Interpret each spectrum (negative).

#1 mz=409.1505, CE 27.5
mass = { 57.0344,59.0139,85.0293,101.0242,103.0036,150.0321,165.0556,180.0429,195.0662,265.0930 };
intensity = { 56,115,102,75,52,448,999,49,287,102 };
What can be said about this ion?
Ion C20H25O9-, likely [M-H]- of C20H26O9; structure open.
Structure candidates for C20H26O9 [M-H]-, most likely first: COc1cc(C(O)C(CO)Oc2ccc(C(O)C(O)CO)cc2OC)ccc1O, p=0.49; not listed, p=0.51
Peak assignments: 57.0344 = C3H5O-; 59.0139 = C2H3O2-; 85.0293 = C4H5O2-; 101.0242 = C4H5O3-; 103.0036 = C3H3O4-; 150.0321 = C8H6O3-•; 165.0556 = C9H9O3-; 195.0662 = C10H11O4-; 265.0930 = C10H17O8-

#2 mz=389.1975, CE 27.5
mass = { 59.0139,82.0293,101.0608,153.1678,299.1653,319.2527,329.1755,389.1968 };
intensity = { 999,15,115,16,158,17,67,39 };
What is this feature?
The ion is C22H29O6-.
Structure candidates for C22H30O6 [M-H]-, most likely first: C=C1C(=O)C23CC1CC(OC(C)=O)C2C12CCCC(C)(C)C1C(O)C3(O)OC2, p=0.11; Effusanin B, C=C1C(=O)C23CC1CCC2C12COC3(O)C(O)C1C(C)(C)CCC2OC(C)=O, p=0.03; not listed, p=0.86
Peak assignments: 59.0139 = C2H3O2-; 101.0608 = C5H9O2-; 299.1653 = C19H23O3- (loss of C3H6O3); 329.1755 = C20H25O4- (loss of C2H4O2); 389.1968 = precursor

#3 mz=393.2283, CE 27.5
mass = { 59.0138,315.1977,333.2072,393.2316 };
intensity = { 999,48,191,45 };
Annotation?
The ion is C22H33O6-.
Peak assignments: 59.0138 = C2H3O2-; 315.1977 = C20H27O3- (loss of C2H6O3); 333.2072 = C20H29O4- (loss of C2H4O2); 393.2316 = precursor

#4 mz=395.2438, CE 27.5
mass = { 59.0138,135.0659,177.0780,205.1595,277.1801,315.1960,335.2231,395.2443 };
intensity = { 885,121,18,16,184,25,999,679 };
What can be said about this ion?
The ion is C22H35O6-.
Peak assignments: 59.0138 = C2H3O2-; 135.0659 = C5H11O4-; 277.1801 = C17H25O3-; 335.2231 = C20H31O4- (loss of C2H4O2); 395.2443 = precursor

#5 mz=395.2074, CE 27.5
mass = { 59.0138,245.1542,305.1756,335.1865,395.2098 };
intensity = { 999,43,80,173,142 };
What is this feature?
The ion is C21H31O7-.
Peak assignments: 59.0138 = C2H3O2-; 245.1542 = C16H21O2-; 305.1756 = C18H25O4- (loss of C3H6O3); 335.1865 = C19H27O5- (loss of C2H4O2); 395.2098 = precursor

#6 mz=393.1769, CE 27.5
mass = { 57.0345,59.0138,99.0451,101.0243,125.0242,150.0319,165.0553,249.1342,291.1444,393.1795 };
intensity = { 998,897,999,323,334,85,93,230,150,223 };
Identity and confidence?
The ion is C17H29O10-. Likely class: Saccharolipids.
Peak assignments: 57.0345 = C3H5O-; 59.0138 = C2H3O2-; 99.0451 = C5H7O2-; 101.0243 = C4H5O3-; 125.0242 = C6H5O3-; 165.0553 = C9H9O3-; 249.1342 = C11H21O6-; 291.1444 = C13H23O7-; 393.1795 = precursor

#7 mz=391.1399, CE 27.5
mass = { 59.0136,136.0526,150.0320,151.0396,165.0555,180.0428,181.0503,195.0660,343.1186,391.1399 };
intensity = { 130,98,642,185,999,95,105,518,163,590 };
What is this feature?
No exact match. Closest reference: methyl 4-[1,3-dihydroxy-1-(4-hydroxy-3-methoxyphenyl)propan-2-yl]oxy-3-methoxybenzoate, COC(=O)c1ccc(OC(CO)C(O)c2ccc(O)c(OC)c2)c(OC)c1 ([M-H]- 377.1242), shifted by +14.0157 (+CH2). Likely C20H24O8, observed as [M-H]-. Suggests one more CH2 (methylated form or homolog). The scaffold is a hypothesis.
Peak assignments: 59.0136 = C2H3O2-; 150.0320 = C8H6O3-•; 165.0555 = C9H9O3-; 181.0503 = C9H9O4-; 195.0660 = C10H11O4-; 343.1186 = C19H19O6- (loss of CH4O2); 391.1399 = precursor

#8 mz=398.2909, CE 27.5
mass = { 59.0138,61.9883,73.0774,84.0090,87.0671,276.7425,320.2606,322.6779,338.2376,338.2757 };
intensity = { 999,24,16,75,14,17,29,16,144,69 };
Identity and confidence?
The ion is C22H40NO5-.
Peak assignments: 59.0138 = C2H3O2-; 84.0090 = C3H2NO2-

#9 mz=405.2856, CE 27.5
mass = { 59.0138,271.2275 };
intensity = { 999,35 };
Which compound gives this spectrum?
The ion is C21H41O7-.
Peak assignments: 59.0138 = C2H3O2-

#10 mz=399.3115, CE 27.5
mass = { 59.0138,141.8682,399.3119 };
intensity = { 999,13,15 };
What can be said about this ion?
The ion is C23H43O5-.
Peak assignments: 59.0138 = C2H3O2-; 399.3119 = precursor

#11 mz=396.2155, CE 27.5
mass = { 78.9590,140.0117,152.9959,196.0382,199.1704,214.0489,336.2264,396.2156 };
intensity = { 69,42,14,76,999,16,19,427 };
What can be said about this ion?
Fragments are those of a lysophosphatidylethanolamine. Mass fits LPE 12:0, C17H36NO7P, as [M-H]-.
Peak assignments: 78.9590 = O3P-; 140.0117 = C2H7NO4P-; 196.0382 = C5H11NO5P-; 199.1704 = C12H23O2-; 396.2156 = precursor

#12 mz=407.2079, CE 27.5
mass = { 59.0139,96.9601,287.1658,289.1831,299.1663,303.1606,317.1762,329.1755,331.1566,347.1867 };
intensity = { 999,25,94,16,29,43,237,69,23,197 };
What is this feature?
The ion is C22H31O7-.
Peak assignments: 59.0139 = C2H3O2-; 287.1658 = C18H23O3-; 303.1606 = C18H23O4-; 317.1762 = C19H25O4- (loss of C3H6O3); 329.1755 = C20H25O4- (loss of C2H6O3); 347.1867 = C20H27O5- (loss of C2H4O2)

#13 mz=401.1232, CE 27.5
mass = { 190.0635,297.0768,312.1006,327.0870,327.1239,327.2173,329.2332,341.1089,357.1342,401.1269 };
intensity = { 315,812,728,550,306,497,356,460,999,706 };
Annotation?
Unassigned.

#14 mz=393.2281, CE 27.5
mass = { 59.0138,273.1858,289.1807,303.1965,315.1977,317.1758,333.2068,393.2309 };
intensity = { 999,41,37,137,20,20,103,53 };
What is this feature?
Precursor ion composition C22H33O6-; no structure assigned.
Peak assignments: 59.0138 = C2H3O2-; 273.1858 = C18H25O2-; 303.1965 = C19H27O3- (loss of C3H6O3); 333.2068 = C20H29O4- (loss of C2H4O2); 393.2309 = precursor

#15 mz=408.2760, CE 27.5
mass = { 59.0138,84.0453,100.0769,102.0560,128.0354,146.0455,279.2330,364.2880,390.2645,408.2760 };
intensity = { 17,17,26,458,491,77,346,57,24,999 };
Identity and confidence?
The ion is C23H38NO5-. Likely class: Carboxylic acids and derivatives.
Peak assignments: 100.0769 = C5H10NO-; 102.0560 = C4H8NO2-; 128.0354 = C5H6NO3-; 146.0455 = C5H8NO4-; 279.2330 = C18H31O2-; 390.2645 = C23H36NO4- (loss of H2O); 408.2760 = precursor

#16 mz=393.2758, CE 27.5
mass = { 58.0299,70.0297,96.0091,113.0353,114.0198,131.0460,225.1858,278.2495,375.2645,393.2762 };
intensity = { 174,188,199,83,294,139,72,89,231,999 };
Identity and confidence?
Ion C22H37N2O4-, likely [M-H]- of C22H38N2O4; structure open. Likely class: Carboxylic acids and derivatives.
Peak assignments: 58.0299 = C2H4NO-; 70.0297 = C3H4NO-; 96.0091 = C4H2NO2-; 113.0353 = C4H5N2O2-; 114.0198 = C4H4NO3-; 131.0460 = C4H7N2O3-; 225.1858 = C14H25O2-; 278.2495 = C18H32NO-; 375.2645 = C22H35N2O3- (loss of H2O); 393.2762 = precursor

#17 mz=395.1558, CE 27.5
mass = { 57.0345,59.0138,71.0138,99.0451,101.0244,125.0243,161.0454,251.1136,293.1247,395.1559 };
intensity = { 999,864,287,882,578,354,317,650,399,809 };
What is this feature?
The ion is C16H27O11-.
Peak assignments: 57.0345 = C3H5O-; 59.0138 = C2H3O2-; 71.0138 = C3H3O2-; 99.0451 = C5H7O2-; 101.0244 = C4H5O3-; 125.0243 = C6H5O3-; 161.0454 = C6H9O5-; 251.1136 = C10H19O7-; 293.1247 = C12H21O8-; 395.1559 = precursor

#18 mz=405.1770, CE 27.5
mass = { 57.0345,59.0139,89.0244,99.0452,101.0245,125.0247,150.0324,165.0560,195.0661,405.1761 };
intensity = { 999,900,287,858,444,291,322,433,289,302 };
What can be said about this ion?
Ion C18H29O10-, likely [M-H]- of C18H30O10; structure open. Likely class: Saccharolipids.
Peak assignments: 57.0345 = C3H5O-; 59.0139 = C2H3O2-; 89.0244 = C3H5O3-; 99.0452 = C5H7O2-; 101.0245 = C4H5O3-; 125.0247 = C6H5O3-; 150.0324 = C8H6O3-•; 165.0560 = C9H9O3-; 195.0661 = C10H11O4-; 405.1761 = precursor

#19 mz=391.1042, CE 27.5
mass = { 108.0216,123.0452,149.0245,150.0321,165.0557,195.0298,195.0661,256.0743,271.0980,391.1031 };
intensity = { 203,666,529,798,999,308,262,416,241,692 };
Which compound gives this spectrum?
The ion is C19H19O9-.
Peak assignments: 108.0216 = C6H4O2-•; 123.0452 = C7H7O2-; 149.0245 = C8H5O3-; 150.0321 = C8H6O3-•; 165.0557 = C9H9O3-; 195.0298 = C9H7O5-; 195.0661 = C10H11O4-; 256.0743 = C15H12O4-•; 271.0980 = C16H15O4-; 391.1031 = precursor

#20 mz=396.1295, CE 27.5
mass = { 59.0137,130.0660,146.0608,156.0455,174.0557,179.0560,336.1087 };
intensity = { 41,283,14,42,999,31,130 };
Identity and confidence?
The ion is C18H22NO9-. Likely class: Indoles and derivatives.
Peak assignments: 59.0137 = C2H3O2-; 130.0660 = C9H8N-; 156.0455 = C10H6NO-; 174.0557 = C10H8NO2-; 336.1087 = C16H18NO7- (loss of C2H4O2)

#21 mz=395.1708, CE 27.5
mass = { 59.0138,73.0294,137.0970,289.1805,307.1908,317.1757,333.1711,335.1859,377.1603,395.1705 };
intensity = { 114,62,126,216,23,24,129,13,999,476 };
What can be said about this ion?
Ion C20H27O8-, likely [M-H]- of C20H28O8; structure open. Likely class: Prenol lipids.
Peak assignments: 59.0138 = C2H3O2-; 73.0294 = C3H5O2-; 137.0970 = C9H13O-; 289.1805 = C18H25O3-; 333.1711 = C19H25O5- (loss of CH2O3); 377.1603 = C20H25O7- (loss of H2O); 395.1705 = precursor

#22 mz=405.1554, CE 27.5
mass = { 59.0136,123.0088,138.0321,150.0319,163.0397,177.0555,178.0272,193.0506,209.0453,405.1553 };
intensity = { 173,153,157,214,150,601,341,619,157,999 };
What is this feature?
Ion C21H25O8-, likely [M-H]- of C21H26O8; structure open.
Structure candidates for C21H26O8 [M-H]-, most likely first: COc1cc(C(=O)C(CO)Oc2c(OC)cc(CCCO)cc2OC)ccc1O (in silico), p=0.17; not listed, p=0.83
Peak assignments: 59.0136 = C2H3O2-; 138.0321 = C7H6O3-•; 150.0319 = C8H6O3-•; 163.0397 = C9H7O3-; 177.0555 = C10H9O3-; 178.0272 = C9H6O4-•; 193.0506 = C10H9O4-; 209.0453 = C10H9O5-; 405.1553 = precursor

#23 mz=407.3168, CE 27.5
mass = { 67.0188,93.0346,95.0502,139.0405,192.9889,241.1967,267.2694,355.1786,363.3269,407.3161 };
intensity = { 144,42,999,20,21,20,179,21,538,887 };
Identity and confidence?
The ion is C25H43O4-.
Peak assignments: 67.0188 = C4H3O-; 93.0346 = C6H5O-; 95.0502 = C6H7O-; 267.2694 = C18H35O-; 363.3269 = C24H43O2- (loss of CO2); 407.3161 = precursor

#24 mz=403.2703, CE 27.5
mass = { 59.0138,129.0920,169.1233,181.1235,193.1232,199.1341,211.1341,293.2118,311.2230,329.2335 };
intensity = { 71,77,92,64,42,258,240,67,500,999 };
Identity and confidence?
The ion is C21H39O7-. Likely class: Fatty Acyls.
Peak assignments: 59.0138 = C2H3O2-; 129.0920 = C7H13O2-; 169.1233 = C10H17O2-; 181.1235 = C11H17O2-; 193.1232 = C12H17O2-; 199.1341 = C11H19O3-; 211.1341 = C12H19O3-; 293.2118 = C18H29O3-; 311.2230 = C18H31O4- (loss of C3H8O3); 329.2335 = C18H33O5- (loss of C3H6O2)

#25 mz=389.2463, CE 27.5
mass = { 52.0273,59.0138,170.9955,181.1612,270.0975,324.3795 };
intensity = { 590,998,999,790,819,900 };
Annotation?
No annotation.

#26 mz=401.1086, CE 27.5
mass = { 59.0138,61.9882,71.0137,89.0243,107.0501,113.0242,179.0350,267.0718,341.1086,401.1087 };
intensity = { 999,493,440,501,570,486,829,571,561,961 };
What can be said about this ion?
The ion is C17H21O11-.
Peak assignments: 59.0138 = C2H3O2-; 71.0137 = C3H3O2-; 89.0243 = C3H5O3-; 107.0501 = C7H7O-; 113.0242 = C5H5O3-; 179.0350 = C9H7O4-; 267.0718 = C9H15O9-; 401.1087 = precursor

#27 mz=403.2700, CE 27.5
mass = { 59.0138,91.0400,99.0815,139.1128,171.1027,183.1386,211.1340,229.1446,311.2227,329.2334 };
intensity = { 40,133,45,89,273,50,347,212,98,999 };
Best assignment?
The ion is C21H39O7-. Likely class: Fatty Acyls.
Peak assignments: 59.0138 = C2H3O2-; 91.0400 = C3H7O3-; 99.0815 = C6H11O-; 139.1128 = C9H15O-; 171.1027 = C9H15O3-; 183.1386 = C11H19O2-; 211.1340 = C12H19O3-; 229.1446 = C12H21O4-; 311.2227 = C18H31O4- (loss of C3H8O3); 329.2334 = C18H33O5- (loss of C3H6O2)

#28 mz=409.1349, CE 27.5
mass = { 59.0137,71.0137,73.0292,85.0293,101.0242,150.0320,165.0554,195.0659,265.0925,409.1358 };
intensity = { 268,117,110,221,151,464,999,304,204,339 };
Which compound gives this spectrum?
Best ion formula, uncertain: C16H25O12-.
Peak assignments: 59.0137 = C2H3O2-; 71.0137 = C3H3O2-; 73.0292 = C3H5O2-; 85.0293 = C4H5O2-; 101.0242 = C4H5O3-; 150.0320 = C8H6O3-•; 165.0554 = C9H9O3-; 195.0659 = C10H11O4-; 265.0925 = C10H17O8-; 409.1358 = precursor

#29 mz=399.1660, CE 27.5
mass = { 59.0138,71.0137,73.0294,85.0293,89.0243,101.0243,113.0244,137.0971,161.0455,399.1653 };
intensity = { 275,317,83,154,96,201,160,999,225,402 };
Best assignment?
Ion C19H27O9-, likely [M-H]- of C19H28O9; structure open.
Peak assignments: 59.0138 = C2H3O2-; 71.0137 = C3H3O2-; 73.0294 = C3H5O2-; 85.0293 = C4H5O2-; 89.0243 = C3H5O3-; 101.0243 = C4H5O3-; 113.0244 = C5H5O3-; 137.0971 = C9H13O-; 161.0455 = C6H9O5-; 399.1653 = precursor

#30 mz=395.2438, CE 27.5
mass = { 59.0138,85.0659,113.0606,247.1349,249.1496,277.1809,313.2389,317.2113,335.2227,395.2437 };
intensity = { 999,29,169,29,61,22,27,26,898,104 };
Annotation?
The ion is C22H35O6-.
Peak assignments: 59.0138 = C2H3O2-; 113.0606 = C6H9O2-; 249.1496 = C15H21O3-; 335.2227 = C20H31O4- (loss of C2H4O2); 395.2437 = precursor

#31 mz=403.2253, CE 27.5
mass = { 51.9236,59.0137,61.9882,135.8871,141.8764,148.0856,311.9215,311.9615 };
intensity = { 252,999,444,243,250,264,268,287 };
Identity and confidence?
Not annotated.

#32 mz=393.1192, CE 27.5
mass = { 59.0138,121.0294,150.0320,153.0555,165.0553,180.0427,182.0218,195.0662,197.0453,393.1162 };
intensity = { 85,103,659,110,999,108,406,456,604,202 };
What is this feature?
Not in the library, but it fragments like 3-methoxy-4-[2-methoxy-4-(1,2,3-trihydroxypropyl)phenoxy]benzoic acid (COc1cc(C(=O)O)ccc1Oc1ccc(C(O)C(O)CO)cc1OC) offset by +30.0106 = +CH2O. Likely C19H22O9, observed as [M-H]-. The formula is firmer than the structure.
Peak assignments: 121.0294 = C7H5O2-; 150.0320 = C8H6O3-•; 153.0555 = C8H9O3-; 165.0553 = C9H9O3-; 180.0427 = C9H8O4-•; 182.0218 = C8H6O5-•; 195.0662 = C10H11O4-; 197.0453 = C9H9O5-; 393.1162 = precursor

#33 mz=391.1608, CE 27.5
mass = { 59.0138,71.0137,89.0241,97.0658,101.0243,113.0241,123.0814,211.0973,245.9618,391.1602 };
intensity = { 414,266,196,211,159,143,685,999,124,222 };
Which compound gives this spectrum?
The ion is C17H27O10-.
Peak assignments: 59.0138 = C2H3O2-; 71.0137 = C3H3O2-; 89.0241 = C3H5O3-; 97.0658 = C6H9O-; 101.0243 = C4H5O3-; 113.0241 = C5H5O3-; 123.0814 = C8H11O-; 211.0973 = C11H15O4-; 391.1602 = precursor

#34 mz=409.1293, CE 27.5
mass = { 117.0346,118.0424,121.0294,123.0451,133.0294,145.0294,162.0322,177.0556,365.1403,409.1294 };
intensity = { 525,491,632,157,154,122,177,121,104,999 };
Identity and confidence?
Ion C23H21O7-, likely [M-H]- of C23H22O7; structure open.
Peak assignments: 117.0346 = C8H5O-; 118.0424 = C8H6O-•; 121.0294 = C7H5O2-; 123.0451 = C7H7O2-; 133.0294 = C8H5O2-; 145.0294 = C9H5O2-; 162.0322 = C9H6O3-•; 177.0556 = C10H9O3-; 365.1403 = C22H21O5- (loss of CO2); 409.1294 = precursor

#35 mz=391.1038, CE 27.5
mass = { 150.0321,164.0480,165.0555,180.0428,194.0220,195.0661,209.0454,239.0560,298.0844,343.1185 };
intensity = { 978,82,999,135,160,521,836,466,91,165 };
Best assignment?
Best ion formula, uncertain: C19H19O9-.
Peak assignments: 150.0321 = C8H6O3-•; 165.0555 = C9H9O3-; 180.0428 = C9H8O4-•; 194.0220 = C9H6O5-•; 195.0661 = C10H11O4-; 209.0454 = C10H9O5-; 239.0560 = C11H11O6-

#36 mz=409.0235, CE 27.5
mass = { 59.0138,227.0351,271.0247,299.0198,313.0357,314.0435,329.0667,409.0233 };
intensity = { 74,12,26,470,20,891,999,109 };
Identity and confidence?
Ion C17H13O10S-, likely [M-H]- of C17H14O10S; structure open.
Peak assignments: 59.0138 = C2H3O2-; 314.0435 = C16H10O7-•; 329.0667 = C17H13O7- (loss of SO3); 409.0233 = precursor

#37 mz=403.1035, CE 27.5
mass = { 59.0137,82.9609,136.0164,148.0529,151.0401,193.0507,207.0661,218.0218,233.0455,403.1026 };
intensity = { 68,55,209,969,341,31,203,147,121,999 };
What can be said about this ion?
Ion C20H19O9-, likely [M-H]- of C20H20O9; structure open.
Structure candidates for C20H20O9 [M-H]-, most likely first: COc1cc(C2OC(c3ccc(O)c(OC)c3)C(C(=O)O)C2C(=O)O)ccc1O, p=0.21; not listed, p=0.79
Peak assignments: 59.0137 = C2H3O2-; 136.0164 = C7H4O3-•; 148.0529 = C9H8O2-•; 151.0401 = C8H7O3-; 207.0661 = C11H11O4-; 218.0218 = C11H6O5-•; 233.0455 = C12H9O5-; 403.1026 = precursor

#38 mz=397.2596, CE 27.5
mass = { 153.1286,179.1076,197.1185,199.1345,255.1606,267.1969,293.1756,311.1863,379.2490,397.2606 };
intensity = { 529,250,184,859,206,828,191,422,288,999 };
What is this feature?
Ion C22H37O6-, likely [M-H]- of C22H38O6; structure open.
Peak assignments: 153.1286 = C10H17O-; 179.1076 = C11H15O2-; 197.1185 = C11H17O3-; 199.1345 = C11H19O3-; 255.1606 = C14H23O4-; 267.1969 = C16H27O3-; 293.1756 = C17H25O4-; 311.1863 = C17H27O5- (loss of C5H10O); 379.2490 = C22H35O5- (loss of H2O); 397.2606 = precursor

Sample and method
Study organism: Oryza sativa
Acquired on: Q Exactive
Data set: Reference metabolome of Oryza sativa, several tissues, redundant spectra removed
